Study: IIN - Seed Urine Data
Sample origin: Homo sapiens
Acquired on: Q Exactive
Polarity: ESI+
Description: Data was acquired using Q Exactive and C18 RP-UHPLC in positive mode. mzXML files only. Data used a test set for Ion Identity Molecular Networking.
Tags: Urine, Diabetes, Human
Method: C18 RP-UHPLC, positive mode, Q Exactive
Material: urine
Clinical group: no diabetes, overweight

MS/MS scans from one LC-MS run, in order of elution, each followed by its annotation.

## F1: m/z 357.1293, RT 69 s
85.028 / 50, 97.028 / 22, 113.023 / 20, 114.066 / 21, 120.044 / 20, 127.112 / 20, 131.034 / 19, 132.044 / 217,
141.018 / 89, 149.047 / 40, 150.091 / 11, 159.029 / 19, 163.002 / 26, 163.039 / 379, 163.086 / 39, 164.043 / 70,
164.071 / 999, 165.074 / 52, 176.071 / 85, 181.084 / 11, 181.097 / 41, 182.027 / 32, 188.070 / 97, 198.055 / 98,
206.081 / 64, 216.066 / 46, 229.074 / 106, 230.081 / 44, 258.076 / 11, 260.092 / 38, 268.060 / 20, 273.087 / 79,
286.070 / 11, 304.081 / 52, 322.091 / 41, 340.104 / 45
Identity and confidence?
C15H21N2O8+; most likely C15H17NO8 as [M+NH4]+. No structure assigned. Estimated probability 0.98.
Candidates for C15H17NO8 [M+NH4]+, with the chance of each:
  6-Hydroxy-5-methoxyindole glucuronide, COc1cc2cc[nH]c2cc1OC1OC(C(=O)O)C(O)C(O)C1O (0.10)
  5-Hydroxy-6-methoxyindole glucuronide, COc1cc2[nH]ccc2cc1OC1OC(C(=O)O)C(O)C(O)C1O (0.04)
  not listed (0.86)
Peak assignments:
  m/z 340.104 C15H18NO8+ (loss of NH3)
  m/z 322.091 C15H16NO7+ (loss of H2O + NH3)
  m/z 304.081 C15H14NO6+ (loss of 2 H2O + NH3)
  m/z 273.087 C14H13N2O4+ (loss of CH8O4)
  m/z 230.081 C13H12NO3+
  m/z 229.074 C13H11NO3+•
  m/z 216.066 C12H10NO3+
  m/z 206.081 C11H12NO3+
  m/z 198.055 C12H8NO2+
  m/z 188.070 C11H10NO2+
  m/z 181.097 C9H13N2O2+
  m/z 176.071 C10H10NO2+
  m/z 164.071 C9H10NO2+
  m/z 163.039 C9H7O3+
  m/z 141.018 C6H5O4+
  m/z 132.044 C8H6NO+
  m/z 85.028 C4H5O2+

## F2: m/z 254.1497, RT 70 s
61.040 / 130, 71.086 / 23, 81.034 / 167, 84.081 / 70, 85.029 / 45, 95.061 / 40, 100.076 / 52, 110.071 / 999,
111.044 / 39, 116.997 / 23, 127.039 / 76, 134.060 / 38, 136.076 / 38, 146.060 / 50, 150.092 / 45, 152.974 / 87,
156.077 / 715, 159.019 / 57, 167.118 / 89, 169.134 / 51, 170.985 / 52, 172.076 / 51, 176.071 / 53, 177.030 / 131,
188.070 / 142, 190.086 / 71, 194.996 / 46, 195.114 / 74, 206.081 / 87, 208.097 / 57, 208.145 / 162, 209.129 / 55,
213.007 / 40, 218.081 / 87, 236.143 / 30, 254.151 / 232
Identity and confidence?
C12H19N3O3, [M+H]+: CCCCCC(=O)NC(Cc1c[nH]cn1)C(=O)O or an isomer (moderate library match).
Peak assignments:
  m/z 254.151 precursor
  m/z 209.129 C11H17N2O2+ (loss of CH3NO)
  m/z 208.145 C11H18N3O+ (loss of CH2O2)
  m/z 208.097 C11H14NO3+ (loss of CH6N2)
  m/z 195.114 C10H15N2O2+ (loss of C2H5NO)
  m/z 169.134 C9H17N2O+ (loss of C3H3NO2)
  m/z 167.118 C9H15N2O+ (loss of C3H5NO2)
  m/z 156.077 C6H10N3O2+ (loss of C6H10O)
  m/z 150.092 C9H12NO+
  m/z 136.076 C8H10NO+
  m/z 110.071 C5H8N3+
  m/z 100.076 C5H10NO+
  m/z 95.061 C5H7N2+
  m/z 84.081 C5H10N+
  m/z 71.086 C5H11+

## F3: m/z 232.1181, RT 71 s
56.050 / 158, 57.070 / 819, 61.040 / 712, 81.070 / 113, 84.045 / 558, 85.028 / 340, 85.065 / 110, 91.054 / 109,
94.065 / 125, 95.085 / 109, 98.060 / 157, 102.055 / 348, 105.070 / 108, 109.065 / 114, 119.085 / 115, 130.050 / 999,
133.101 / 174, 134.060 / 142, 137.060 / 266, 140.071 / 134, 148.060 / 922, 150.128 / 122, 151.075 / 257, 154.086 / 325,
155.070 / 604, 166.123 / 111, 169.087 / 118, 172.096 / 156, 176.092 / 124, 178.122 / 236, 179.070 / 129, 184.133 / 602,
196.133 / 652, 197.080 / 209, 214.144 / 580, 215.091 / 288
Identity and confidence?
C10H18NO5+; most likely C10H17NO5 as [M+H]+. No structure assigned. Likely class: Carboxylic acids and derivatives. Estimated probability 0.97.
Candidates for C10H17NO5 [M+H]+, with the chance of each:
  CC(C)CC(=O)NC(CCC(=O)O)C(=O)O (0.18)
  2-(2-methylbutanoylamino)pentanedioic acid, CCC(C)C(=O)NC(CCC(=O)O)C(=O)O (0.10)
  not listed (0.72)
Peak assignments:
  m/z 215.091 C10H15O5+ (loss of NH3)
  m/z 197.080 C10H13O4+ (loss of H2O + NH3)
  m/z 179.070 C10H11O3+ (loss of 2 H2O + NH3)
  m/z 176.092 C7H14NO4+ (loss of C3H4O)
  m/z 172.096 C8H14NO3+ (loss of C2H4O2)
  m/z 169.087 C9H13O3+ (loss of CH5NO2)
  m/z 155.070 C8H11O3+ (loss of C2H7NO2)
  m/z 154.086 C8H12NO2+ (loss of C2H6O3)
  m/z 151.075 C9H11O2+ (loss of CH7NO3)
  m/z 148.060 C5H10NO4+ (loss of C5H8O)
  m/z 140.071 C7H10NO2+ (loss of C3H8O3)
  m/z 137.060 C8H9O2+ (loss of C2H9NO3)
  m/z 134.060 C8H8NO+ (loss of C2H10O4)
  m/z 130.050 C5H8NO3+
  m/z 119.085 C9H11+
  m/z 109.065 C7H9O+
  m/z 105.070 C8H9+
  m/z 102.055 C4H8NO2+
  m/z 98.060 C5H8NO+
  m/z 95.085 C7H11+
  m/z 94.065 C6H8N+
  m/z 91.054 C7H7+
  m/z 85.065 C5H9O+
  m/z 85.028 C4H5O2+
  m/z 84.045 C4H6NO+
  m/z 81.070 C6H9+
  m/z 57.070 C4H9+
  m/z 56.050 C3H6N+

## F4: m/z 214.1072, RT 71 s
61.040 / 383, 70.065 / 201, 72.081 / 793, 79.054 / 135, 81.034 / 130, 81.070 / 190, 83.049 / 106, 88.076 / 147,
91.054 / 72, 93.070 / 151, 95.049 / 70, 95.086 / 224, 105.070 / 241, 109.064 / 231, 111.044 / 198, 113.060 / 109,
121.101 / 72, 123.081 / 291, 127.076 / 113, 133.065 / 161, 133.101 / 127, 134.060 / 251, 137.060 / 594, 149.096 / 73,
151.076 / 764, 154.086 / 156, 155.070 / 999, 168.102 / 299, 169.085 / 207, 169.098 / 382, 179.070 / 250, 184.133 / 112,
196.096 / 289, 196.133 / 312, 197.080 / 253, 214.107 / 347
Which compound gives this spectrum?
Composition C10H16NO4+; not identified further. Estimated probability 1.00.
Peak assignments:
  m/z 214.107 precursor
  m/z 197.080 C10H13O4+ (loss of NH3)
  m/z 196.096 C10H14NO3+ (loss of H2O)
  m/z 179.070 C10H11O3+ (loss of H2O + NH3)
  m/z 169.085 C9H13O3+ (loss of CH3NO)
  m/z 168.102 C9H14NO2+ (loss of CH2O2)
  m/z 155.070 C8H11O3+ (loss of C2H5NO)
  m/z 154.086 C8H12NO2+ (loss of C2H4O2)
  m/z 151.076 C9H11O2+ (loss of CH5NO2)
  m/z 137.060 C8H9O2+ (loss of C2H7NO2)
  m/z 133.065 C9H9O+ (loss of CH7NO3)
  m/z 127.076 C7H11O2+ (loss of C3H5NO2)
  m/z 123.081 C8H11O+ (loss of C2H5NO3)
  m/z 121.101 C9H13+ (loss of CH3NO4)
  m/z 113.060 C6H9O2+
  m/z 111.044 C6H7O2+
  m/z 109.064 C7H9O+
  m/z 105.070 C8H9+
  m/z 95.086 C7H11+
  m/z 95.049 C6H7O+
  m/z 93.070 C7H9+
  m/z 91.054 C7H7+
  m/z 83.049 C5H7O+
  m/z 81.070 C6H9+
  m/z 81.034 C5H5O+
  m/z 79.054 C6H7+

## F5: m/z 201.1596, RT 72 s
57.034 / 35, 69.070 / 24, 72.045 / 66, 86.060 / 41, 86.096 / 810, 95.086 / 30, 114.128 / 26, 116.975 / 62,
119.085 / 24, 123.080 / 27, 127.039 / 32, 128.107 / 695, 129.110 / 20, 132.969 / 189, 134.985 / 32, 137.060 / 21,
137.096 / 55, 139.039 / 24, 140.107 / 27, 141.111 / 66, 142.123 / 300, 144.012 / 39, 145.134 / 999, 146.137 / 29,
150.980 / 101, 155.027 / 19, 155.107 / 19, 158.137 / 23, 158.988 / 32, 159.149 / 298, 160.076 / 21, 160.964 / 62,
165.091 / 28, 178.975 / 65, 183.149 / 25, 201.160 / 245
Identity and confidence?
C10H21N2O2+; most likely C10H20N2O2 as [M+H]+. No structure assigned. Likely class: Carboxylic acids and derivatives. Estimated probability 0.94.
Candidates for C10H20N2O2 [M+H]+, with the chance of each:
  CCC(=O)NCCCCCNC(C)=O (in silico) (0.12)
  not listed (0.88)
Peak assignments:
  m/z 201.160 precursor
  m/z 159.149 C8H19N2O+ (loss of C2H2O)
  m/z 145.134 C7H17N2O+ (loss of C3H4O)
  m/z 142.123 C8H16NO+ (loss of C2H5NO)
  m/z 137.096 C9H13O+ (loss of CH8N2O)
  m/z 128.107 C7H14NO+ (loss of C3H7NO)
  m/z 86.096 C5H12N+
  m/z 86.060 C4H8NO+
  m/z 72.045 C3H6NO+

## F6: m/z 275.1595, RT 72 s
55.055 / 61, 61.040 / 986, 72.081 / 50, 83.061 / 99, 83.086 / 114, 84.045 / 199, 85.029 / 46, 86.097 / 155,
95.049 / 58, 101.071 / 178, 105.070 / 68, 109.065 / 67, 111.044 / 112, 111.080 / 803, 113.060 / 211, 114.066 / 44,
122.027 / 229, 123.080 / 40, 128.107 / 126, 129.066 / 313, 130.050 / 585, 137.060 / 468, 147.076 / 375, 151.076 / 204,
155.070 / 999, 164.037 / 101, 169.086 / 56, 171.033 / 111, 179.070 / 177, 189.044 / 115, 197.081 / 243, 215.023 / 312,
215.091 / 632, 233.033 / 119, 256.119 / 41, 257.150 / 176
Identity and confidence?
C12H23N2O5+; most likely C12H22N2O5 as [M+H]+. No structure assigned. Estimated probability 0.95.
Candidates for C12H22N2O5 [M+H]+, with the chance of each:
  N(2)-(3-hydroxy-3-methylhexanoyl)-glutamine, CCCC(C)(O)CC(=O)NC(CCC(N)=O)C(=O)O (0.06)
  5-amino-2-(3-hydroxyheptanoylamino)-5-oxopentanoic acid, CCCCC(O)CC(=O)NC(CCC(N)=O)C(=O)O (in silico) (0.04)
  not listed (0.90)
Peak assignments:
  m/z 257.150 C12H21N2O4+ (loss of H2O)
  m/z 215.091 C10H15O5+ (loss of C2H8N2)
  m/z 197.081 C10H13O4+ (loss of C2H10N2O)
  m/z 179.070 C10H11O3+ (loss of C2H12N2O2)
  m/z 169.086 C9H13O3+
  m/z 155.070 C8H11O3+
  m/z 151.076 C9H11O2+
  m/z 147.076 C5H11N2O3+
  m/z 137.060 C8H9O2+
  m/z 130.050 C5H8NO3+
  m/z 129.066 C5H9N2O2+
  m/z 128.107 C7H14NO+
  m/z 123.080 C8H11O+
  m/z 113.060 C6H9O2+
  m/z 111.080 C7H11O+
  m/z 111.044 C6H7O2+
  m/z 109.065 C7H9O+
  m/z 105.070 C8H9+
  m/z 101.071 C4H9N2O+
  m/z 95.049 C6H7O+
  m/z 86.097 C5H12N+
  m/z 85.029 C4H5O2+
  m/z 84.045 C4H6NO+
  m/z 83.086 C6H11+
  m/z 83.061 C4H7N2+
  m/z 72.081 C4H10N+
  m/z 55.055 C4H7+

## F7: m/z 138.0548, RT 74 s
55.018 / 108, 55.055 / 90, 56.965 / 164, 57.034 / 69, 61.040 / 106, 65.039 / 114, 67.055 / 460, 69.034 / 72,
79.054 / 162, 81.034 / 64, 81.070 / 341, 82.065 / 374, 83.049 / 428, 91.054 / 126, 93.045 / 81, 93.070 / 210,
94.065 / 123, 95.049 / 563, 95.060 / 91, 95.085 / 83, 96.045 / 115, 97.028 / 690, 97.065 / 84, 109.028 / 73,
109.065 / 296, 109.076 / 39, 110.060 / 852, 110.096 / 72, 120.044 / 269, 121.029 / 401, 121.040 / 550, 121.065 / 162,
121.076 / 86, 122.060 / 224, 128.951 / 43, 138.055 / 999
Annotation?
Composition C7H8NO2+; not identified further. Estimated probability 0.98.
Peak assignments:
  m/z 138.055 precursor
  m/z 121.029 C7H5O2+ (loss of NH3)
  m/z 120.044 C7H6NO+ (loss of H2O)
  m/z 110.060 C6H8NO+ (loss of CO)
  m/z 109.028 C6H5O2+ (loss of CH3N)
  m/z 97.028 C5H5O2+ (loss of C2H3N)
  m/z 96.045 C5H6NO+ (loss of C2H2O)
  m/z 95.049 C6H7O+ (loss of HNCO)
  m/z 94.065 C6H8N+ (loss of CO2)
  m/z 83.049 C5H7O+ (loss of C2HNO)
  m/z 82.065 C5H8N+ (loss of C2O2)
  m/z 81.034 C5H5O+ (loss of C2H3NO)
  m/z 79.054 C6H7+ (loss of CHNO2)
  m/z 69.034 C4H5O+ (loss of C3H3NO)
  m/z 67.055 C5H7+ (loss of C2HNO2)
  m/z 65.039 C5H5+ (loss of C2H3NO2)
  m/z 57.034 C3H5O+ (loss of C4H3NO)
  m/z 55.055 C4H7+ (loss of C3HNO2)
  m/z 55.018 C3H3O+ (loss of C4H5NO)

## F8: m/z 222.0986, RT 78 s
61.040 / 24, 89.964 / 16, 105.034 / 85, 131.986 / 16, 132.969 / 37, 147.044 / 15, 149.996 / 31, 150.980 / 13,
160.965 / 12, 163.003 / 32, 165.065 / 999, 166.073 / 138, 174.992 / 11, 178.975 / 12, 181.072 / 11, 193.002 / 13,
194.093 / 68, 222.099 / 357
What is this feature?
Composition C9H12N5O2+; not identified further. Estimated probability 0.93.
Peak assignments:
  m/z 222.099 precursor
  m/z 166.073 C6H8N5O+ (loss of C3H4O)
  m/z 165.065 C6H7N5O+•

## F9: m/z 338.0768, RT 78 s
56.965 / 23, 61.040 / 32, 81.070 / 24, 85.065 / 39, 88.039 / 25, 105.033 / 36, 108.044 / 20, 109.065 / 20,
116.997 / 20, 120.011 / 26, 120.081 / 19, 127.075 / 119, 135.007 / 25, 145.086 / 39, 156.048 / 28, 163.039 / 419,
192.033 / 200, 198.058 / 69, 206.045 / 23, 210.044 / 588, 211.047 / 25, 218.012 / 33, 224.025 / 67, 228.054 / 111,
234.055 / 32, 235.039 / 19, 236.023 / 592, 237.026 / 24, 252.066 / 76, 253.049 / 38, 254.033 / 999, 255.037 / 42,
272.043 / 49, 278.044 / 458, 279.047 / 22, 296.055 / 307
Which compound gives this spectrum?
Unassigned.

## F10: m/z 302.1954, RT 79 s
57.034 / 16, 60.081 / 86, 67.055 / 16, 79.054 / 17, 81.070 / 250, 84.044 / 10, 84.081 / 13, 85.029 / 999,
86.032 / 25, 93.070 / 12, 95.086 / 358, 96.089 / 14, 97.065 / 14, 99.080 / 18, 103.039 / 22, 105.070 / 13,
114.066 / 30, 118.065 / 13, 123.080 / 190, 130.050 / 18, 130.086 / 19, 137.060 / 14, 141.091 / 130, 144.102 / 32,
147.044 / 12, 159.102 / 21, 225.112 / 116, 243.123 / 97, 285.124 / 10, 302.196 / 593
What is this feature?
[M+H]+ of CAR 8:1;O, C15H27NO5 (rule-based lipid annotation). The places of the oxygens and of any double bond are not determined.
Peak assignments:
  m/z 302.196 precursor
  m/z 243.123 C12H19O5+ (loss of C3H9N)
  m/z 225.112 C12H17O4+ (loss of C3H11NO)
  m/z 141.091 C8H13O2+
  m/z 123.080 C8H11O+
  m/z 95.086 C7H11+
  m/z 85.029 C4H5O2+
  m/z 81.070 C6H9+
  m/z 60.081 C3H10N+

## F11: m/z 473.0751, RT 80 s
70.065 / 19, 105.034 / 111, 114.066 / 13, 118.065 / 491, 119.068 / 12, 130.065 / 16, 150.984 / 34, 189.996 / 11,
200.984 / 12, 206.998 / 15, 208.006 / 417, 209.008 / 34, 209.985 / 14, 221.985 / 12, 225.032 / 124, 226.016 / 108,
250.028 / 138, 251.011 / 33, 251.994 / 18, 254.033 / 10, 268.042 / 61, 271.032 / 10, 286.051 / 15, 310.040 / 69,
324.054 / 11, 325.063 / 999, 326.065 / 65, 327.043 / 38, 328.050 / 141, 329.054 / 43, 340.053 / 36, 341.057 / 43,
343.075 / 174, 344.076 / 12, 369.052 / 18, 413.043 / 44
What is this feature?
No annotation.

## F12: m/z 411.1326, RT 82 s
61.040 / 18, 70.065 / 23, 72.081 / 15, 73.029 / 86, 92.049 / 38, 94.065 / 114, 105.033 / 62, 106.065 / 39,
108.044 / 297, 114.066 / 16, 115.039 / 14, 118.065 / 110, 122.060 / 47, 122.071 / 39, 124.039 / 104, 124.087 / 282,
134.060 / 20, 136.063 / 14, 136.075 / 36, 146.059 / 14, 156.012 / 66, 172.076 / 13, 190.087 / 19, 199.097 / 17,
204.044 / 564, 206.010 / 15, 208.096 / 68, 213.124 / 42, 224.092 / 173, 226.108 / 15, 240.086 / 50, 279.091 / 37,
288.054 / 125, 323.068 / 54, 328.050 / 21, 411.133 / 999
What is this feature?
C17H23N4O6S+; most likely C17H22N4O6S as [M+H]+. No structure assigned. Estimated probability 0.96.
Candidates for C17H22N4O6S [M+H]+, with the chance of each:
  Cc1cc(C)nc(NS(=O)(=O)c2ccc(NC3OCC(O)C(O)C3O)cc2)n1 (in silico) (0.22)
  not listed (0.78)
Peak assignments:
  m/z 411.133 precursor
  m/z 323.068 C14H15N2O5S+ (loss of C3H8N2O)
  m/z 288.054 C11H14NO6S+
  m/z 279.091 C12H15N4O2S+
  m/z 240.086 C11H14NO5+
  m/z 224.092 C11H14NO4+
  m/z 213.124 C10H17N2O3+
  m/z 208.096 C11H14NO3+
  m/z 156.012 C6H6NO2S+
  m/z 136.075 C8H10NO+
  m/z 124.087 C6H10N3+
  m/z 124.039 C6H6NO2+
  m/z 122.071 C6H8N3+
  m/z 122.060 C7H8NO+
  m/z 118.065 C8H8N+
  m/z 108.044 C6H6NO+
  m/z 106.065 C7H8N+
  m/z 105.033 C7H5O+
  m/z 94.065 C6H8N+
  m/z 92.049 C6H6N+
  m/z 73.029 C3H5O2+
  m/z 70.065 C4H8N+

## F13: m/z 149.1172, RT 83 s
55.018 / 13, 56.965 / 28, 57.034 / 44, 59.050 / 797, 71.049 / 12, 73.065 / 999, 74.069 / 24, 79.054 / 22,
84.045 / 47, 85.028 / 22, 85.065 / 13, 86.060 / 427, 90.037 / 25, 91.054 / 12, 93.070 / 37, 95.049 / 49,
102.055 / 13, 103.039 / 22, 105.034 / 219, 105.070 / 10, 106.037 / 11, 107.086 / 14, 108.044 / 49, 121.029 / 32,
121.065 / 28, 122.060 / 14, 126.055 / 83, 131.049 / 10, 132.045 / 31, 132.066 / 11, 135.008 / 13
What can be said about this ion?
C7H17O3+; most likely C7H16O3 as [M+H]+. No structure assigned. Estimated probability 0.98.
Peak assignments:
  m/z 73.065 C4H9O+ (loss of C3H8O2)
  m/z 59.050 C3H7O+ (loss of C4H10O2)
  m/z 57.034 C3H5O+ (loss of C4H12O2)

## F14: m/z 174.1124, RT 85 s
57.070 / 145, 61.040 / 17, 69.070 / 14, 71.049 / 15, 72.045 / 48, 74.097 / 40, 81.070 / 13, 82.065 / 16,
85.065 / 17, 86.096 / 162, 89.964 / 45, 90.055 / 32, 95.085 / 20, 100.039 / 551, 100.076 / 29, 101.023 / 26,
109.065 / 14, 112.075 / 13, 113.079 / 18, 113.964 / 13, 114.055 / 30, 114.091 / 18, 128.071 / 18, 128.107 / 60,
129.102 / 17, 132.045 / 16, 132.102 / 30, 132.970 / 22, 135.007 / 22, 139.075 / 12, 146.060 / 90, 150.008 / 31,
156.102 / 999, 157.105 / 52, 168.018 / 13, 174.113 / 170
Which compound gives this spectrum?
C8H16NO3+; most likely C8H15NO3 as [M+H]+. No structure assigned. Estimated probability 0.97.
Candidates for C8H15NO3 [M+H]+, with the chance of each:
  4-(butylamino)-4-oxobutanoic acid, CCCCNC(=O)CCC(=O)O (0.10)
  not listed (0.90)
Peak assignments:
  m/z 174.113 precursor
  m/z 156.102 C8H14NO2+ (loss of H2O)
  m/z 128.107 C7H14NO+ (loss of CH2O2)
  m/z 100.039 C4H6NO2+ (loss of C4H10O)
  m/z 86.096 C5H12N+ (loss of C3H4O3)
  m/z 74.097 C4H12N+
  m/z 72.045 C3H6NO+
  m/z 57.070 C4H9+

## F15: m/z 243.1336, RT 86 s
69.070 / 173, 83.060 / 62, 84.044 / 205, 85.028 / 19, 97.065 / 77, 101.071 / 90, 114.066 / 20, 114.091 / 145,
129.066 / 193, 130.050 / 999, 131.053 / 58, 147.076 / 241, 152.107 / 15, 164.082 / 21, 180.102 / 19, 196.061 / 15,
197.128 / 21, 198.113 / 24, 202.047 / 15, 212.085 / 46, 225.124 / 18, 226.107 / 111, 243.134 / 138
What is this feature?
C11H19N2O4+; most likely C11H18N2O4 as [M+H]+. No structure assigned. Likely class: Carboxylic acids and derivatives. Estimated probability 0.74.
Peak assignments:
  m/z 243.134 precursor
  m/z 226.107 C11H16NO4+ (loss of NH3)
  m/z 147.076 C5H11N2O3+ (loss of C6H8O)
  m/z 130.050 C5H8NO3+
  m/z 129.066 C5H9N2O2+
  m/z 114.091 C6H12NO+
  m/z 101.071 C4H9N2O+
  m/z 97.065 C6H9O+
  m/z 84.044 C4H6NO+
  m/z 83.060 C4H7N2+
  m/z 69.070 C5H9+

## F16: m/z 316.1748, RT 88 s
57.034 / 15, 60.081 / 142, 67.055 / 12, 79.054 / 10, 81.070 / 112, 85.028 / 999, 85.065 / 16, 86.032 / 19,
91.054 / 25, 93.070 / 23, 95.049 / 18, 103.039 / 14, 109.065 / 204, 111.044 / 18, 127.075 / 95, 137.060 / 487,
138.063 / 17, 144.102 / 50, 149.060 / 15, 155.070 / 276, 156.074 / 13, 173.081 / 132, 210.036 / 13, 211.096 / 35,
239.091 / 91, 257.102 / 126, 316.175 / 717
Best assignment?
Lipid: CAR 8:2;O2 (C15H25NO6, [M+H]+).
Peak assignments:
  m/z 316.175 precursor
  m/z 257.102 C12H17O6+ (loss of C3H9N)
  m/z 239.091 C12H15O5+ (loss of C3H11NO)
  m/z 173.081 C8H13O4+
  m/z 155.070 C8H11O3+
  m/z 144.102 C7H14NO2+
  m/z 137.060 C8H9O2+
  m/z 127.075 C7H11O2+
  m/z 109.065 C7H9O+
  m/z 85.028 C4H5O2+
  m/z 81.070 C6H9+
  m/z 60.081 C3H10N+

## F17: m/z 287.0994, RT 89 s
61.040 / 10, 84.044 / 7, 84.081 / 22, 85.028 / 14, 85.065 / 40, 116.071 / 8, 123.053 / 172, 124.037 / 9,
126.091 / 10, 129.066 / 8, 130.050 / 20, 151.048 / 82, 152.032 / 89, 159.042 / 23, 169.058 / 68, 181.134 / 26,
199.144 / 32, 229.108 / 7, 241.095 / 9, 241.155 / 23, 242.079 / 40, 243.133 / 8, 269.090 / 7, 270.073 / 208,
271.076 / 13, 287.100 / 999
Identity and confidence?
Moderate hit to Phenylacetylglutamine, NC(=O)CCC(NC(=O)Cc1ccccc1)C(=O)O; C13H16N2O4 as [M+Na]+. The formula is firmer than the structure.
Peak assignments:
  m/z 287.100 precursor
  m/z 270.073 C13H13NNaO4+ (loss of NH3)
  m/z 169.058 C5H10N2NaO3+
  m/z 152.032 C5H7NNaO3+
  m/z 151.048 C5H8N2NaO2+
  m/z 123.053 C4H8N2NaO+

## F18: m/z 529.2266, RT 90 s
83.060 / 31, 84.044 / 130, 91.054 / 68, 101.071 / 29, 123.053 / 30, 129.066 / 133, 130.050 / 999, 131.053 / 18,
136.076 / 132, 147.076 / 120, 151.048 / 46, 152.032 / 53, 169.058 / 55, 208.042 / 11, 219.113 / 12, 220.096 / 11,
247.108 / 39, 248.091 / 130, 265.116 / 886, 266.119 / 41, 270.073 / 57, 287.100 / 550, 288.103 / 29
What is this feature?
Composition C26H33N4O8+; not identified further. Estimated probability 1.00.
Peak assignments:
  m/z 248.091 C11H12N4O3+•
  m/z 147.076 C5H11N2O3+
  m/z 136.076 C8H10NO+
  m/z 130.050 C5H8NO3+
  m/z 129.066 C5H9N2O2+
  m/z 91.054 C7H7+
  m/z 84.044 C4H6NO+
